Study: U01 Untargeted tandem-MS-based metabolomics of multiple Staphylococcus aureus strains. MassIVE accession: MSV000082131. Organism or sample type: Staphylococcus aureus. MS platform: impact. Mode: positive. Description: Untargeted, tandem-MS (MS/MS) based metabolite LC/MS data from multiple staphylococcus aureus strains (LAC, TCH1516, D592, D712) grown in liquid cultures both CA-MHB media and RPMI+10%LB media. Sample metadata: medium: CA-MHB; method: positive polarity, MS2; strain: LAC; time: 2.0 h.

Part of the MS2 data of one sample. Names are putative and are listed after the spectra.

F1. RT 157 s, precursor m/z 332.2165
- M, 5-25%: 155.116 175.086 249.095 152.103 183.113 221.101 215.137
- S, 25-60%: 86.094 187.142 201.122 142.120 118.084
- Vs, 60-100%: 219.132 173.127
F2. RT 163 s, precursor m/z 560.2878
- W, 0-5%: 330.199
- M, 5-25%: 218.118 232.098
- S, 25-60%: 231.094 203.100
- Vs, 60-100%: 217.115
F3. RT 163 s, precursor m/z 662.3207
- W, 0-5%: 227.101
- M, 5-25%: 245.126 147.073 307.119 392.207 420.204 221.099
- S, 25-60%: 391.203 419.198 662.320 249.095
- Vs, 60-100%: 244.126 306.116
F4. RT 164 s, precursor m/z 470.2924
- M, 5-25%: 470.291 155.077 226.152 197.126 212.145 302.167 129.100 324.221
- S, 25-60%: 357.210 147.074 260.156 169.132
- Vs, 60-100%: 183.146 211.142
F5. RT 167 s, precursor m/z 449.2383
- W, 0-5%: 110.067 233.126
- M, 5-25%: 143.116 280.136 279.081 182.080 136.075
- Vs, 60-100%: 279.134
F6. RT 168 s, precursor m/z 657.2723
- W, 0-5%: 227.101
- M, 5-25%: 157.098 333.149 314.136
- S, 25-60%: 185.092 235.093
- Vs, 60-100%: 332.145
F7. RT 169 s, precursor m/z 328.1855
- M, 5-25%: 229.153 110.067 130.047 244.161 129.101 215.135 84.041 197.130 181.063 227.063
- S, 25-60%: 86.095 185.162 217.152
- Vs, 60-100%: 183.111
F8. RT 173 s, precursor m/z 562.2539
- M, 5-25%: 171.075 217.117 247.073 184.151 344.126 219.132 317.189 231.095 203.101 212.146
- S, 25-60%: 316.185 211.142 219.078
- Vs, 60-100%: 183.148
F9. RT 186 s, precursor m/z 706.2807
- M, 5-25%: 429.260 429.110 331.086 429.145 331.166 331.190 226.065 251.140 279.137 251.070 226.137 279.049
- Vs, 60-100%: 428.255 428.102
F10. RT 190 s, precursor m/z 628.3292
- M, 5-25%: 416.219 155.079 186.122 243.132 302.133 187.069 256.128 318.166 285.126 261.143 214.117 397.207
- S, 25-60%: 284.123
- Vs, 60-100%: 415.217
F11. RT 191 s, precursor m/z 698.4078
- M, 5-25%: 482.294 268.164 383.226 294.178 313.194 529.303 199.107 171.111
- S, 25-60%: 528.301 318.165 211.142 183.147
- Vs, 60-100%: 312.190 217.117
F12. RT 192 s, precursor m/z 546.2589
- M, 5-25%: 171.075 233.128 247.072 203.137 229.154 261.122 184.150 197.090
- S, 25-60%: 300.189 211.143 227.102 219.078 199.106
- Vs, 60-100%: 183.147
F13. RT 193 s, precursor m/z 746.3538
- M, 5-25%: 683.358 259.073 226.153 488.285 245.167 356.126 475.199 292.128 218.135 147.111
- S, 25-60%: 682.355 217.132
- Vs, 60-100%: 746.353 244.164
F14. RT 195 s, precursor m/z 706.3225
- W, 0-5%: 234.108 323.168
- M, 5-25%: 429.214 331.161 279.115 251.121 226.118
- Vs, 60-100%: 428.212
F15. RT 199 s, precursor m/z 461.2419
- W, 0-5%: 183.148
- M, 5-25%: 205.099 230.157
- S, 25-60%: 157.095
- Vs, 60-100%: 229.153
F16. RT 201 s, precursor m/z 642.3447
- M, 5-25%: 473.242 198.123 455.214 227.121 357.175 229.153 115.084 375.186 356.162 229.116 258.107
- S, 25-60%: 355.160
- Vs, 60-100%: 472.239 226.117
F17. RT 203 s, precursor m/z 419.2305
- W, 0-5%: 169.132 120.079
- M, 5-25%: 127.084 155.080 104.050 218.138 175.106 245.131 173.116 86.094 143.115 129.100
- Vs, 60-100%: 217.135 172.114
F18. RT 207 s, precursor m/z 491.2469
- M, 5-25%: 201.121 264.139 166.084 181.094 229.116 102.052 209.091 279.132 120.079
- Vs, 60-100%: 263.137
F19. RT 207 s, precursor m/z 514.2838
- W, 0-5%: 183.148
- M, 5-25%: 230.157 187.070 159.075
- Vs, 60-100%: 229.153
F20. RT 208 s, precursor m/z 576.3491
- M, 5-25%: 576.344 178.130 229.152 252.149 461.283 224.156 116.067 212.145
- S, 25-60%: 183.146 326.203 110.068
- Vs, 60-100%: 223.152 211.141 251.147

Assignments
F1 (332.2165): Likely formula C15H29N3O5 ([M+H]+, ion C15H30N3O5+). Class: Polypeptides.
Annotated peaks: 152.103 C4H14N3O3+ loss of C11H16O2; 155.116 C8H15N2O+ loss of C7H15NO4; 173.127 C8H17N2O2+ loss of C7H13NO3; 175.086 C10H11N2O+ loss of C5H19NO4; 183.113 C9H15N2O2+ loss of C6H15NO3; 187.142 C9H19N2O2+ loss of C6H11NO3; 201.122 C9H17N2O3+ loss of C6H13NO2; 215.137 C10H19N2O3+ loss of C5H11NO2; 219.132 C9H19N2O4+ loss of C6H11NO
Candidates for C15H29N3O5 [M+H]+, with the chance of each: Ile-Thr-Val, CCC(C)C(N)C(=O)NC(C(=O)NC(C(=O)O)C(C)C)C(C)O 0.27; Leu-Thr-Val, CC(C)CC(N)C(=O)NC(C(=O)NC(C(=O)O)C(C)C)C(C)O 0.18; something else 0.55
F2 (560.2878): Likely formula C24H41N5O10 ([M+H]+, ion C24H42N5O10+). Class: Polypeptides. Confidence 0.99.
Candidates for C24H41N5O10 [M+H]+, with the chance of each: CCC(C)C(NC(=O)C(CCC(=O)O)NC(=O)C(N)C(C)O)C(=O)N1CCCC1C(=O)NC(C(=O)O)C(C)O (in silico) 0.12; CC(C)CC(NC(=O)C(CCC(=O)O)NC(=O)C(N)C(C)O)C(=O)N1CCCC1C(=O)NC(C(=O)O)C(C)O (in silico) 0.07; something else 0.81
F3 (662.3207): Likely formula C29H43N9O9 ([M+H]+, ion C29H44N9O9+). Class: Polypeptides.
Candidates for C29H43N9O9 [M+H]+, with the chance of each: CC(C)CC(NC(=O)CNC(=O)C(Cc1cnc[nH]1)NC(=O)C1CCC(=O)N1)C(=O)N1CCCC1C(=O)NC(CCC(N)=O)C(=O)O (in silico) 0.12; CCC(C)C(NC(=O)CNC(=O)C(Cc1cnc[nH]1)NC(=O)C1CCC(=O)N1)C(=O)N1CCCC1C(=O)NC(CCC(N)=O)C(=O)O (in silico) 0.09; something else 0.79
F4 (470.2924): Likely formula C22H39N5O6 ([M+H]+, ion C22H40N5O6+). Class: Polypeptides. Confidence 0.96.
Annotated peaks: 169.132 C9H17N2O+; 226.152 C11H20N3O2+; 302.167 C13H24N3O5+ loss of C9H16N2O; 324.221 C12H30N5O5+ loss of C10H10O; 357.210 C16H29N4O5+ loss of C6H11NO; 470.291 C22H40N5O6+ precursor
F5 (449.2383): Likely formula C22H32N4O6 ([M+H]+, ion C22H33N4O6+). Class: Polypeptides. Confidence 0.96.
Annotated peaks: 136.075 C8H10NO+; 143.116 C7H15N2O+; 182.080 C9H12NO3+; 233.126 C13H17N2O2+; 279.134 C14H19N2O4+ loss of C8H14N2O2
Candidates for C22H32N4O6 [M+H]+, with the chance of each: CCC(C)C(NC(=O)CN)C(=O)N1CCCC1C(=O)NC(Cc1ccc(O)cc1)C(=O)O (in silico) 0.17; CC(N)C(=O)NC(C(=O)N1CCCC1C(=O)NC(Cc1ccc(O)cc1)C(=O)O)C(C)C (in silico) 0.03; CC(C)CC(NC(=O)CN)C(=O)N1CCCC1C(=O)NC(Cc1ccc(O)cc1)C(=O)O (in silico) 0.03; something else 0.77
F6 (657.2723): Composition C27H41N6O13+; not identified further. Class: Peptidomimetics.
Annotated peaks: 157.098 C7H13N2O2+; 185.092 C8H13N2O3+
F7 (328.1855): Composition C15H26N3O5+; not identified further. Confidence 0.97.
Annotated peaks: 86.095 C5H12N+; 129.101 C6H13N2O+ loss of C9H13NO4; 181.063 C13H9O+ loss of C2H17N3O4; 183.111 C9H15N2O2+ loss of C6H11NO3; 217.152 C10H21N2O3+ loss of C5H5NO2; 229.153 C11H21N2O3+ loss of C4H5NO2
F8 (562.2539): Likely formula C23H39N5O9S ([M+H]+, ion C23H40N5O9S+). Class: Polypeptides.
Annotated peaks: 171.075 C7H11N2O3+; 183.148 C10H19N2O+; 203.101 C8H15N2O4+; 211.142 C11H19N2O2+; 217.117 C9H17N2O4+; 219.132 C9H19N2O4+; 344.126 C14H22N3O5S+
Candidates for C23H39N5O9S [M+H]+, with the chance of each: CCC(C)C(NC(=O)C1CCCN1C(=O)C(CCSC)NC(=O)C(N)CC(=O)O)C(=O)NC(CO)C(=O)O (in silico) 0.11; CSCCC(NC(=O)C(N)CC(=O)O)C(=O)N1CCCC1C(=O)NC(CC(C)C)C(=O)NC(CO)C(=O)O (in silico) 0.06; something else 0.83
F9 (706.2807): No confident match or formula.
F10 (628.3292): Likely formula C27H45N7O10 ([M+H]+, ion C27H46N7O10+). Confidence 0.99.
Annotated peaks: 214.117 C9H16N3O3+; 243.132 C11H19N2O4+; 415.217 C18H31N4O7+
Candidates for C27H45N7O10 [M+H]+, with the chance of each: CCC(C)C(NC(=O)C(CCC(=O)O)NC(=O)CNC(=O)C1CCCN1C(=O)C(NC(=O)C(N)CC(N)=O)C(C)C)C(=O)O (in silico) 0.08; CC(C)CC(NC(=O)C(CCC(=O)O)NC(=O)CNC(=O)C1CCCN1C(=O)C(NC(=O)C(N)CC(N)=O)C(C)C)C(=O)O (in silico) 0.03; something else 0.89
F11 (698.4078): Likely formula C32H55N7O10 ([M+H]+, ion C32H56N7O10+). Class: Polypeptides.
Annotated peaks: 199.107 C9H15N2O3+; 211.142 C11H19N2O2+; 268.164 C13H22N3O3+
F12 (546.2589): Likely formula C23H39N5O8S ([M+H]+, ion C23H40N5O8S+). Class: Polypeptides.
Annotated peaks: 171.075 C7H11N2O3+; 183.147 C10H19N2O+; 199.106 C9H15N2O3+; 211.143 C11H19N2O2+; 227.102 C10H15N2O4+; 229.154 C11H21N2O3+; 233.128 C13H17N2O2+; 261.122 C14H17N2O3+; 300.189 C14H26N3O4+
F13 (746.3538): Likely formula C35H51N7O9S ([M+H]+, ion C35H52N7O9S+). Class: Polypeptides.
Annotated peaks: 217.132 C13H17N2O+; 226.153 C11H20N3O2+; 244.164 C11H22N3O3+; 746.353 C35H52N7O9S+ precursor
Candidates for C35H51N7O9S [M+H]+, with the chance of each: CS(=O)CCC(NC(=O)C1CCC(=O)N1)C(=O)N1CCCC1C(=O)NC(Cc1ccccc1)C(=O)N1CCCC1C(=O)NC(CCCCN)C(=O)O (in silico) 0.20; something else 0.80
F14 (706.3225): Likely formula C32H47N7O9S ([M+H]+, ion C32H48N7O9S+). Class: Polypeptides.
Annotated peaks: 226.118 C10H16N3O3+
Candidates for C32H47N7O9S [M+H]+, with the chance of each: CSCCC(N)C(=O)NC(Cc1ccccc1)C(=O)N1CCCC1C(=O)N1CCCC1C(=O)NC(CCC(N)=O)C(=O)NC(CO)C(=O)O (in silico) 0.21; something else 0.79
F15 (461.2419): Composition C20H37N4O6S+; not identified further. Class: Carboxylic acids and derivatives. Confidence 0.99.
Annotated peaks: 157.095 C7H13N2O2+; 183.148 C10H19N2O+; 229.153 C11H21N2O3+
F16 (642.3447): Likely formula C28H47N7O10 ([M+H]+, ion C28H48N7O10+). Confidence 0.97.
Annotated peaks: 198.123 C9H16N3O2+; 226.117 C10H16N3O3+; 229.116 C10H17N2O4+; 229.153 C11H21N2O3+; 375.186 C15H27N4O7+
F17 (419.2305): Likely formula C18H34N4O5S ([M+H]+, ion C18H35N4O5S+). Class: Polypeptides. Confidence 0.97.
Annotated peaks: 104.050 C7H6N+; 120.079 C8H10N+; 155.080 C7H11N2O2+; 169.132 C9H17N2O+; 172.114 C9H18NS+; 175.106 C7H15N2O3+; 217.135 C10H21N2OS+; 245.131 C11H21N2O2S+ loss of C7H14N2O3
Candidates for C18H34N4O5S [M+H]+, with the chance of each: CSCCC(N)C(=O)NC(CC(C)C)C(=O)NCC(=O)NC(C(=O)O)C(C)C (in silico) 0.07; CCC(C)C(NC(=O)C(N)CCSC)C(=O)NCC(=O)NC(C(=O)O)C(C)C (in silico) 0.05; something else 0.88
F18 (491.2469): Likely formula C24H34N4O7 ([M+H]+, ion C24H35N4O7+). Class: Carboxylic acids and derivatives.
Annotated peaks: 120.079 C8H10N+; 201.121 C9H17N2O3+; 209.091 C10H13N2O3+; 229.116 C10H17N2O4+; 263.137 C14H19N2O3+; 279.132 C14H19N2O4+
Candidates for C24H34N4O7 [M+H]+, with the chance of each: CCC(C)C(NC(=O)C(N)CC(=O)O)C(=O)N1CCCC1C(=O)NC(Cc1ccccc1)C(=O)O 0.14; CC(C)C(NC(=O)C(N)CCC(=O)O)C(=O)N1CCCC1C(=O)NC(Cc1ccccc1)C(=O)O (in silico) 0.12; something else 0.74
F19 (514.2838): Composition C23H40N5O8+; not identified further. Confidence 0.99.
Annotated peaks: 159.075 C6H11N2O3+; 183.148 C10H19N2O+; 187.070 C7H11N2O4+; 229.153 C11H21N2O3+
F20 (576.3491): Likely formula C28H45N7O6 ([M+H]+, ion C28H46N7O6+). Class: Polypeptides. Confidence 1.00.
Annotated peaks: 461.283 C23H37N6O4+ loss of C5H9NO2; 576.344 C28H46N7O6+ precursor
Candidates for C28H45N7O6 [M+H]+, with the chance of each: CC(C)CC(NC(=O)C1CCCN1C(=O)C(CC(C)C)NC(=O)C(N)Cc1cnc[nH]1)C(=O)N1CCCC1C(=O)O 0.13; CCC(C)C(NC(=O)C1CCCN1C(=O)C(NC(=O)C(N)Cc1cnc[nH]1)C(C)CC)C(=O)N1CCCC1C(=O)O (in silico) 0.04; CCC(C)C(NC(=O)C(N)Cc1cnc[nH]1)C(=O)N1CCCC1C(=O)NC(CC(C)C)C(=O)N1CCCC1C(=O)O (in silico) 0.03; something else 0.80
